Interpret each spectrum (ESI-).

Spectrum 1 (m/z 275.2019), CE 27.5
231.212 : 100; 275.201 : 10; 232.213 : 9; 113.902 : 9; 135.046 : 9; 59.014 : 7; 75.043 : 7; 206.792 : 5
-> Ion formula C18H27O2-; adduct and structure open. Likely class: Fatty Acyls.
Assigned peaks: 275.201: precursor | 231.212: C17H27- (CO2 lost) | 135.046: C8H7O2- | 59.014: C2H3O2-

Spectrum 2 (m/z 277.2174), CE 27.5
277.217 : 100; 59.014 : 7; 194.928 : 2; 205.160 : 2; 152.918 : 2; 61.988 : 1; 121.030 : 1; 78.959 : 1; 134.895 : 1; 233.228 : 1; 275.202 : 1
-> Ion formula C18H29O2-; adduct and structure open. Likely class: Fatty Acyls.
Assigned peaks: 277.217: precursor | 233.228: C17H29- (CO2 lost) | 205.160: C14H21O- (C4H8O lost) | 121.030: C7H5O2- | 59.014: C2H3O2-

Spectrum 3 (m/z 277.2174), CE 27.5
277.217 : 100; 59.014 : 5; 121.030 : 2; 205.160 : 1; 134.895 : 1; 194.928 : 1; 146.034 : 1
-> Ion formula C18H29O2-; adduct and structure open.
Assigned peaks: 277.217: precursor | 205.160: C14H21O- (C4H8O lost) | 121.030: C7H5O2- | 59.014: C2H3O2-

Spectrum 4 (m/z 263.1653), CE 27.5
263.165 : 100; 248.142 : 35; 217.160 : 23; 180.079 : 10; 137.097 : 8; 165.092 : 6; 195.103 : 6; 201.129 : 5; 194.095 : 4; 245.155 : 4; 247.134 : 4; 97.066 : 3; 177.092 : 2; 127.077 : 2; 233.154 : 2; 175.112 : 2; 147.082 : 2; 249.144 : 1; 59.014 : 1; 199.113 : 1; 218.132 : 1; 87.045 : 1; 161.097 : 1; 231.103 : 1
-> Ion formula C16H23O3-; adduct and structure open.
Assigned peaks: 263.165: precursor | 248.142: C15H20O3-• | 247.134: C15H19O3- (CH4 lost) | 245.155: C16H21O2- (H2O lost) | 233.154: C15H21O2- (CH2O lost) | 217.160: C15H21O- (CH2O2 lost) | 201.129: C14H17O- (C2H6O2 lost) | 195.103: C11H15O3- (C5H8 lost) | 194.095: C11H14O3-• | 180.079: C10H12O3-• | 177.092: C11H13O2- (C5H10O lost) | 175.112: C12H15O- (C4H8O2 lost) | 165.092: C10H13O2- (C6H10O lost) | 147.082: C10H11O- | 137.097: C9H13O- | 127.077: C7H11O2- | 97.066: C6H9O-

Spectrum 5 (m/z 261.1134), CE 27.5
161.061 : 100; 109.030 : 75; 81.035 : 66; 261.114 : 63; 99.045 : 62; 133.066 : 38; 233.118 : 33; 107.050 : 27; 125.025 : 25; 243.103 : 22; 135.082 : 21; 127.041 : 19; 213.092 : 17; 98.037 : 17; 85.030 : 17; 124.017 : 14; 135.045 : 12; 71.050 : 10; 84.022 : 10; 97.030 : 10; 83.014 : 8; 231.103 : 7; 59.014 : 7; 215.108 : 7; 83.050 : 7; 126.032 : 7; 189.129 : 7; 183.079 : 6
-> Ion formula C15H17O4-; adduct and structure open.
Assigned peaks: 261.114: precursor | 243.103: C15H15O3- (H2O lost) | 233.118: C14H17O3- (CO lost) | 231.103: C14H15O3- (CH2O lost) | 215.108: C14H15O2- (CH2O2 lost) | 213.092: C14H13O2- (CH4O2 lost) | 189.129: C13H17O- (C2O3 lost) | 161.061: C10H9O2- | 135.082: C9H11O- | 135.045: C8H7O2- | 133.066: C9H9O- | 127.041: C6H7O3- | 125.025: C6H5O3- | 124.017: C6H4O3-• | 109.030: C6H5O2- | 107.050: C7H7O- | 99.045: C5H7O2- | 97.030: C5H5O2- | 85.030: C4H5O2- | 83.050: C5H7O- | 83.014: C4H3O2- | 81.035: C5H5O- | 71.050: C4H7O- | 59.014: C2H3O2-

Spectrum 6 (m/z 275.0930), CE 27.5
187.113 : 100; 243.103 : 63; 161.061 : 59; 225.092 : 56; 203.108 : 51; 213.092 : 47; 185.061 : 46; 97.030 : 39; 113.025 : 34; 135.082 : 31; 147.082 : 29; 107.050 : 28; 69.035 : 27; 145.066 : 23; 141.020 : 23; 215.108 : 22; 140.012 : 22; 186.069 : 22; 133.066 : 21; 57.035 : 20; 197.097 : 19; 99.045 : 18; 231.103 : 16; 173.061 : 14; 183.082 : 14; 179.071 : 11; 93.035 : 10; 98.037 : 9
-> Ion C15H15O5-, likely [M-H]- of C15H16O5; structure open.
Structure candidates for C15H16O5 [M-H]-, most likely first: CC1=C2C(O)C3(C)C(=CC2(O)OC1=O)C=CC(=O)C3C (0.15) | something else (0.85)
Assigned peaks: 231.103: C14H15O3- (CO2 lost) | 213.092: C14H13O2- (CH2O3 lost) | 203.108: C13H15O2- (C2O3 lost) | 197.097: C14H13O- (CH2O4 lost) | 187.113: C13H15O- (C2O4 lost) | 186.069: C12H10O2-• | 185.061: C12H9O2- (C3H6O3 lost) | 183.082: C13H11O- (C2H4O4 lost) | 179.071: C10H11O3- (C5H4O2 lost) | 173.061: C11H9O2- | 161.061: C10H9O2- | 147.082: C10H11O- | 145.066: C10H9O- | 141.020: C6H5O4- | 140.012: C6H4O4-• | 135.082: C9H11O- | 133.066: C9H9O- | 113.025: C5H5O3- | 107.050: C7H7O- | 99.045: C5H7O2- | 97.030: C5H5O2- | 93.035: C6H5O- | 69.035: C4H5O- | 57.035: C3H5O-

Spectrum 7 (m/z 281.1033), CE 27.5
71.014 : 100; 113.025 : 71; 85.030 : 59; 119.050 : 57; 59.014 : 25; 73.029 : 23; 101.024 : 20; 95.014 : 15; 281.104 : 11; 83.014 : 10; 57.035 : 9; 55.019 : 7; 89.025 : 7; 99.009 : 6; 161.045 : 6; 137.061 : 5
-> Ion C14H17O6-, likely [M-H]- of C14H18O6; structure open.
Structure candidates for C14H18O6 [M-H]-, most likely first: OCC1OC2OCC(c3ccccc3)OC2C(O)C1O (0.08) | OC1OC2COCC(c3ccccc3)OC2C(O)C1O (0.04) | OCC1OC(c2ccccc2)OC(C2COCO2)C1O (0.04) | something else (0.84)
Assigned peaks: 281.104: precursor | 161.045: C6H9O5- | 137.061: C8H9O2- | 119.050: C8H7O- | 113.025: C5H5O3- | 101.024: C4H5O3- | 99.009: C4H3O3- | 95.014: C5H3O2- | 89.025: C3H5O3- | 85.030: C4H5O2- | 83.014: C4H3O2- | 73.029: C3H5O2- | 71.014: C3H3O2- | 59.014: C2H3O2- | 57.035: C3H5O- | 55.019: C3H3O-

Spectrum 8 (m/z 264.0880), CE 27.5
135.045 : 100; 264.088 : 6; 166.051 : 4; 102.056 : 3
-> Level 4: C13H14NO5-.
Assigned peaks: 264.088: precursor | 135.045: C8H7O2-

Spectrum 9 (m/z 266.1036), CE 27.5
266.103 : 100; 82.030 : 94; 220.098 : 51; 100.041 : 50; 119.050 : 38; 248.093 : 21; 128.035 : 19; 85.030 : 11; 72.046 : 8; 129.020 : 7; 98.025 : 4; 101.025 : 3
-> Ion formula C13H16NO5-; adduct and structure open.
Assigned peaks: 266.103: precursor | 248.093: C13H14NO4- (H2O lost) | 220.098: C12H14NO3- (CH2O2 lost) | 129.020: C5H5O4- | 128.035: C5H6NO3- | 119.050: C8H7O- | 100.041: C4H6NO2- | 85.030: C4H5O2- | 82.030: C4H4NO- | 72.046: C3H6NO-

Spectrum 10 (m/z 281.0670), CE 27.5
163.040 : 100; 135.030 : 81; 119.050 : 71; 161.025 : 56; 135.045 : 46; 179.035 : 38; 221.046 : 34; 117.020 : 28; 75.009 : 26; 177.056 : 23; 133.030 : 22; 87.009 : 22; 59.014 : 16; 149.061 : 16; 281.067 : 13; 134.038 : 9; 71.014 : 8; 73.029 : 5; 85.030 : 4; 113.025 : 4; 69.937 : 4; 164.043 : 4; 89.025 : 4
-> Ion formula C13H13O7-; adduct and structure open.
Assigned peaks: 281.067: precursor | 221.046: C11H9O5- (C2H4O2 lost) | 179.035: C9H7O4- | 177.056: C10H9O3- | 163.040: C9H7O3- | 161.025: C9H5O3- | 149.061: C9H9O2- | 135.045: C8H7O2- | 135.030: C4H7O5- | 133.030: C8H5O2- | 119.050: C8H7O- | 117.020: C4H5O4- | 113.025: C5H5O3- | 87.009: C3H3O3- | 85.030: C4H5O2- | 75.009: C2H3O3- | 73.029: C3H5O2- | 71.014: C3H3O2- | 59.014: C2H3O2-

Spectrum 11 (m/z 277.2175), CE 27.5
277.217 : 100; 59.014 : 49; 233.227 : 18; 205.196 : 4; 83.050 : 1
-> Ion formula C18H29O2-; adduct and structure open. Likely class: Fatty Acyls.
Assigned peaks: 277.217: precursor | 233.227: C17H29- (CO2 lost) | 205.196: C15H25- (C3H4O2 lost) | 59.014: C2H3O2-

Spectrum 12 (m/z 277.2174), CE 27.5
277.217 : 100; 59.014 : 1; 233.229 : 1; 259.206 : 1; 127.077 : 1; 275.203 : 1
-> Ion formula C18H29O2-; adduct and structure open. Likely class: Fatty Acyls.
Assigned peaks: 277.217: precursor | 233.229: C17H29- (CO2 lost) | 127.077: C7H11O2- | 59.014: C2H3O2-

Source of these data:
Species named by the depositors: Leonurus japonicus
Mass spectrometer: Q Exactive
Dataset: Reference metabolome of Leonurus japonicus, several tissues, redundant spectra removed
